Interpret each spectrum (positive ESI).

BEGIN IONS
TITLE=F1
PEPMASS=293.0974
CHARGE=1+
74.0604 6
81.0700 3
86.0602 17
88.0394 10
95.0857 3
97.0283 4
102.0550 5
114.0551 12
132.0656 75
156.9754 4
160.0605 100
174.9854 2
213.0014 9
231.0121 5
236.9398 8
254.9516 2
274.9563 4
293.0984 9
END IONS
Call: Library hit: EDTA; C10H16N2O8; [M+H]+; O=C(O)CN(CCN(CC(=O)O)CC(=O)O)CC(=O)O. (Organic acids and derivatives / Carboxylic acids and derivatives). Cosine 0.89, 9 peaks. tR 4.8 min.
Peak formulas, by exact mass: 293.0984: C10H17N2O8+ (precursor); 160.0605: C6H10NO4+ from *CCN(CC(=O)O)CC(=O)O; 132.0656: C5H10NO3+; 114.0551: C5H8NO2+; 102.0550: C4H8NO2+; 88.0394: C3H6NO2+; 86.0602: C4H8NO+; 74.0604: C3H8NO+

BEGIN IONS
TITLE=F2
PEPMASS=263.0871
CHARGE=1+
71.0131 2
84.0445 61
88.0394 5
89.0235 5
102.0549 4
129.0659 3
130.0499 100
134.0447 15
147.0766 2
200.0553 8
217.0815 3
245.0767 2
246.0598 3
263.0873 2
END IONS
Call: Level 3: related to the [M+H]+ ion of .gamma.-Glutamyl-L-glutamic Acid, NC(CCC(=O)NC(CCC(=O)O)C(=O)O)C(=O)O, with -CH2 (-14.0157 Da). So [M+H]+ of C9H14N2O7. Suggests one CH2 fewer (demethylated form or lower homolog). The link is tentative. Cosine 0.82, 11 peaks. tR 4.6 min.
Peak formulas, by exact mass: 263.0873: C9H15N2O7+ (precursor); 246.0598: C9H12NO7+; 245.0767: C9H13N2O6+; 200.0553: C8H10NO5+; 147.0766: C5H11N2O3+; 134.0447: C4H8NO4+; 130.0499: C5H8NO3+; 102.0549: C4H8NO2+; 88.0394: C3H6NO2+; 84.0445: C4H6NO+; 71.0131: C3H3O2+

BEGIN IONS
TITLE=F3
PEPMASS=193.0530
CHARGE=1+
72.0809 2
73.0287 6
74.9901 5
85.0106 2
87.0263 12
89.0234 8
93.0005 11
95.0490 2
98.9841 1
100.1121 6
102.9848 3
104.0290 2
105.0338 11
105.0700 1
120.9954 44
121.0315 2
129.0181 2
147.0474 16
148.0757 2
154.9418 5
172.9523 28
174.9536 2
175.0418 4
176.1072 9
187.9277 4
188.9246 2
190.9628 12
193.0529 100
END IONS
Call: Ion formula C7H13O4S+; adduct and structure open. Another ion of the same compound would help confirm this. Estimated probability 0.92. tR 4.8 min.
Peak formulas, by exact mass: 193.0529: C7H13O4S+ (precursor); 175.0418: C7H11O3S+; 147.0474: C6H11O2S+; 121.0315: C4H9O2S+; 120.9954: C3H5O3S+; 105.0338: C7H5O+; 102.9848: C3H3O2S+; 93.0005: C2H5O2S+; 89.0234: C3H5O3+; 87.0263: C4H7S+; 74.9901: C2H3OS+; 73.0287: C3H5O2+

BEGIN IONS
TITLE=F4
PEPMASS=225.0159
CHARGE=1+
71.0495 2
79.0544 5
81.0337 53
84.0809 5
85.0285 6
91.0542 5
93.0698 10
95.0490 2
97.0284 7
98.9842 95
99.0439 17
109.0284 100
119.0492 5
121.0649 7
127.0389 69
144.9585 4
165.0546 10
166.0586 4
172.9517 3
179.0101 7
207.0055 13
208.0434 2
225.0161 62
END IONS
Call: Ion formula C6H10O7P+; adduct and structure open. Estimated probability 0.96. tR 4.6 min.
Candidates, with the chance of each: O=P1(O)OCC2OC(O)C(O)C(O)C2O1 as [M+H-H2O]+ 0.06; O=C1C=CC(C(O)COP(=O)(O)O)O1 as [M+H]+ 0.04; O=C1COP(=O)(O)OCC(O)C(O)C1O as [M+H-H2O]+ 0.04; not listed 0.86
Peak formulas, by exact mass: 225.0161: C6H10O7P+ (precursor); 207.0055: C6H8O6P+; 179.0101: C5H8O5P+; 127.0389: C6H7O3+; 109.0284: C6H5O2+; 99.0439: C5H7O2+; 98.9842: H4O4P+; 97.0284: C5H5O2+; 85.0285: C4H5O2+; 81.0337: C5H5O+; 79.0544: C6H7+

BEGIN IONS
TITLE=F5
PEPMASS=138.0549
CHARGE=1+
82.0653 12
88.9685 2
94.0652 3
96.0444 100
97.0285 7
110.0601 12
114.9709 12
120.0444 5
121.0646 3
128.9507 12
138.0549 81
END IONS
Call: Ion formula C7H8NO2+; adduct and structure open. May be an in-source fragment. Estimated probability 0.99. tR 4.8 min.
Peak formulas, by exact mass: 138.0549: C7H8NO2+ (precursor); 120.0444: C7H6NO+; 110.0601: C6H8NO+; 97.0285: C5H5O2+; 96.0444: C5H6NO+; 82.0653: C5H8N+

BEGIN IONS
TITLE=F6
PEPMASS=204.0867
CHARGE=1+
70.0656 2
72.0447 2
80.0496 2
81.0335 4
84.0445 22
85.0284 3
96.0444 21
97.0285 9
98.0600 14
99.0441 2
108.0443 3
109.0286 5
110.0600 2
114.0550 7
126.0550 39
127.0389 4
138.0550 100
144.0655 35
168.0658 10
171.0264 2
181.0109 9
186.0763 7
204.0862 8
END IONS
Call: N-acetylglucosamine, C8H15NO6, [M+H-H2O]+, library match (level 2). SMILES CC(=O)NC1C(O)OC(CO)C(O)C1O Alternative with the same formula: N-Acetyl-D-Mannosamine (CC(O)=NC(C=O)C(O)C(O)C(O)CO). Compound class: Organic oxygen compounds / Organooxygen compounds. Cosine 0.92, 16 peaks. tR 4.9 min.
Peak formulas, by exact mass: 204.0862: C8H14NO5+ (precursor); 186.0763: C8H12NO4+; 168.0658: C8H10NO3+; 144.0655: C6H10NO3+; 138.0550: C7H8NO2+; 127.0389: C6H7O3+; 126.0550: C6H8NO2+; 114.0550: C5H8NO2+; 110.0600: C6H8NO+; 109.0286: C6H5O2+; 108.0443: C6H6NO+; 99.0441: C5H7O2+; 98.0600: C5H8NO+; 97.0285: C5H5O2+; 96.0444: C5H6NO+; 84.0445: C4H6NO+; 81.0335: C5H5O+; 80.0496: C5H6N+; 70.0656: C4H8N+

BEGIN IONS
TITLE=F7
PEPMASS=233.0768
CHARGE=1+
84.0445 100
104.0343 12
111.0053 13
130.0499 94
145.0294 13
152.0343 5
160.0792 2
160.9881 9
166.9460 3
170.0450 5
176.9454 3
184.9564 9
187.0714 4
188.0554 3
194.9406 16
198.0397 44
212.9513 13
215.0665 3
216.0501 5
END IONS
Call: Likely formula C8H12N2O6 ([M+H]+, ion C8H13N2O6+). Likely class: Carboxylic acids and derivatives. Estimated probability 0.99. tR 4.8 min.
Candidates for C8H12N2O6 [M+H]+, with the chance of each: 5-amino-2-[(2-carboxyacetyl)amino]-5-oxopentanoic acid, NC(=O)CCC(NC(=O)CC(=O)O)C(=O)O (in silico) 0.19; not listed 0.81
Peak formulas, by exact mass: 216.0501: C8H10NO6+; 198.0397: C8H8NO5+; 170.0450: C7H8NO4+; 152.0343: C7H6NO3+; 130.0499: C5H8NO3+; 104.0343: C3H6NO3+; 84.0445: C4H6NO+

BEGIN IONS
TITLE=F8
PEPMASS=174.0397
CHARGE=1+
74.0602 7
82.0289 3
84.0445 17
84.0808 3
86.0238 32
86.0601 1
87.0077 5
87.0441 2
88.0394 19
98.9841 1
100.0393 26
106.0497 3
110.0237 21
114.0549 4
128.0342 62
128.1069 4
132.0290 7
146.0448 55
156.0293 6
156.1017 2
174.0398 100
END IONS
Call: Ion formula C6H8NO5+; adduct and structure open. Estimated probability 1.00. tR 4.6 min.
Peak formulas, by exact mass: 174.0398: C6H8NO5+ (precursor); 156.0293: C6H6NO4+; 146.0448: C5H8NO4+; 132.0290: C4H6NO4+; 128.0342: C5H6NO3+; 110.0237: C5H4NO2+; 100.0393: C4H6NO2+; 88.0394: C3H6NO2+; 87.0077: C3H3O3+; 86.0238: C3H4NO2+; 84.0445: C4H6NO+; 82.0289: C4H4NO+; 74.0602: C3H8NO+

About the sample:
Organism: Solanum lycopersicum
Instrument: Q Exactive
Material: Roots
Extract: methanol-water (1:1)
Method: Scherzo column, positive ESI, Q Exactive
Data set: Tomato Endophyte Positive Mode
